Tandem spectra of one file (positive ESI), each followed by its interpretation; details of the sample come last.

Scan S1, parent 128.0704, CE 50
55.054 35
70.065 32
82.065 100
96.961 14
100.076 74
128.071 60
C6H10NO2+; most likely C6H9NO2 as [M+H]+. No structure assigned. Retention 19.7 min.
Peak formulas, by exact mass: 55.054 = C4H7+ loss of C2H3NO2 | 70.065 = C4H8N+ loss of C2H2O2 | 82.065 = C5H8N+ loss of CH2O2 | 100.076 = C5H10NO+ loss of CO | 128.071 = C6H10NO2+ (precursor)

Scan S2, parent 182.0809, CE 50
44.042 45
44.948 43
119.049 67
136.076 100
C9H12NO3+; most likely C9H11NO3 as [M+H]+. No structure assigned. Retention 19.7 min.
Peak formulas, by exact mass: 119.049 = C8H7O+ loss of CH5NO2 | 136.076 = C8H10NO+ loss of CH2O2
Candidates for C9H11NO3 [M+H]+, with the chance of each: o-Tyrosine, NC(Cc1ccccc1O)C(=O)O 30% | 3-Hydroxyphenylalanine, NC(Cc1cccc(O)c1)C(=O)O 7% | none of these 63%

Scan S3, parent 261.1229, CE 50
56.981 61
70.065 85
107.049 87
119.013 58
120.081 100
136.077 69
cyclo(tyrosyl-prolyl), O=C1NC(Cc2ccc(O)cc2)C(=O)N2CCCC12 or a close isomer (C14H16N2O3, [M+H]+). Likely class: Carboxylic acids and derivatives. Retention 19.7 min.
Peak formulas, by exact mass: 70.065 = C4H8N+ loss of C10H9NO3 | 107.049 = C7H7O+ loss of C7H10N2O2 | 120.081 = C8H10N+ loss of C6H7NO3
Candidates for C14H16N2O3 [M+H]+, with the chance of each: cyclo(tyrosyl-prolyl), O=C1NC(Cc2ccc(O)cc2)C(=O)N2CCCC12 45% | none of these 55%

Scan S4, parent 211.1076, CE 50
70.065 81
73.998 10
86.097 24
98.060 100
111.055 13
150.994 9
The ion is C10H15N2O3+. Retention 19.7 min.
Peak formulas, by exact mass: 70.065 = C4H8N+ loss of C6H7NO3 | 86.097 = C5H12N+ loss of C5H3NO3 | 98.060 = C5H8NO+ loss of C5H7NO2 | 111.055 = C5H7N2O+ loss of C5H8O2
Candidates for C10H14N2O3 [M+H]+, with the chance of each: Cyclic-Pro-hyp, O=C1C2CC(O)CN2C(=O)C2CCCN12 11% | none of these 89%

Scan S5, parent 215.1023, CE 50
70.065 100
The ion is C9H15N2O4+. Retention 19.7 min.
Peak formulas, by exact mass: 70.065 = C4H8N+ loss of C5H7NO4

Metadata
Organism or sample type: Escherichia coli
Mass spectrometer: Thermo Orbitrap Exploris 240
Strain: clinical isolate
Time: 0 h
Material: culture supernatant
Dose: 4x MIC
Title: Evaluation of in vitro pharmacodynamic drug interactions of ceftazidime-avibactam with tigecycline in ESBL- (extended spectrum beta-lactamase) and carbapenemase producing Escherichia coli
